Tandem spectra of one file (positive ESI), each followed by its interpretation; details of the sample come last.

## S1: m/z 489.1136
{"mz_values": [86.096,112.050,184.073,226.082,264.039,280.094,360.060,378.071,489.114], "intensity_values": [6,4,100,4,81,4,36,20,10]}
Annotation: Putatively Citicoline (C14H27N4O11P2, [M]+): C[N+](C)(C)CCOP(=O)(O)OP(=O)(O)OCC1OC(n2ccc(N)nc2=O)C(O)C1O. Elutes at 1.8 min.
Annotated peaks: 86.096 C5H12N+; 112.050 C4H6N3O+ (*n1ccc(N)nc1=O); 184.073 C5H15NO4P+ phosphocholine head group; 226.082 C9H12N3O4+ (*CC1OC(n2ccc(N)nc2=O)C(O)C1O); 280.094 C10H19NO6P+; 489.114 precursor

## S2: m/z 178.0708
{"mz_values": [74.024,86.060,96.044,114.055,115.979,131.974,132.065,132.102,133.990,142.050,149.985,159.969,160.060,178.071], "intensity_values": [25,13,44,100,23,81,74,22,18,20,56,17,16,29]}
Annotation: Likely formula C6H11NO5 ([M+H]+, ion C6H12NO5+). Elutes at 1.8 min.
Annotated peaks: 74.024 C2H4NO2+; 86.060 C4H8NO+ loss of C2H4O4; 96.044 C5H6NO+ loss of CH6O4; 114.055 C5H8NO2+ loss of CH2O2 + H2O; 132.065 C5H10NO3+ loss of CH2O2; 142.050 C6H8NO3+ loss of 2 H2O; 160.060 C6H10NO4+ loss of H2O; 178.071 precursor

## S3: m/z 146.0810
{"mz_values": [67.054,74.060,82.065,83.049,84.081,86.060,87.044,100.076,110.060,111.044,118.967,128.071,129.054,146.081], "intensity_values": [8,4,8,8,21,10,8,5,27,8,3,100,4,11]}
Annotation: Likely formula C6H11NO3 ([M+H]+, ion C6H12NO3+). Elutes at 1.8 min.
Annotated peaks: 67.054 C5H7+ loss of CH5NO3; 82.065 C5H8N+ loss of CH2O2 + H2O; 83.049 C5H7O+ loss of CH5NO2; 84.081 C5H10N+ loss of CH2O3; 86.060 C4H8NO+ loss of C2H4O2; 87.044 C4H7O2+ loss of C2H5NO; 100.076 C5H10NO+ loss of CH2O2; 110.060 C6H8NO+ loss of 2 H2O; 111.044 C6H7O2+ loss of H2O + NH3; 128.071 C6H10NO2+ loss of H2O; 129.054 C6H9O3+ loss of NH3; 146.081 precursor

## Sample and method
Organism or sample type: Komagataella phaffii
MS platform: Q Exactive HF
Preparation in this study: Acquity HSS T3 reverse phase column (2.1 x 150 mm, 1.8 um); A: water 0.1% formic acid, B: 95% acetonitrile; Q Exactive HF, DDA, positive mode.
Method: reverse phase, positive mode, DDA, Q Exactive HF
Project: Komagataella phaffii metabolites RP ACN
Tags: yeast, RP, metabolites
Repository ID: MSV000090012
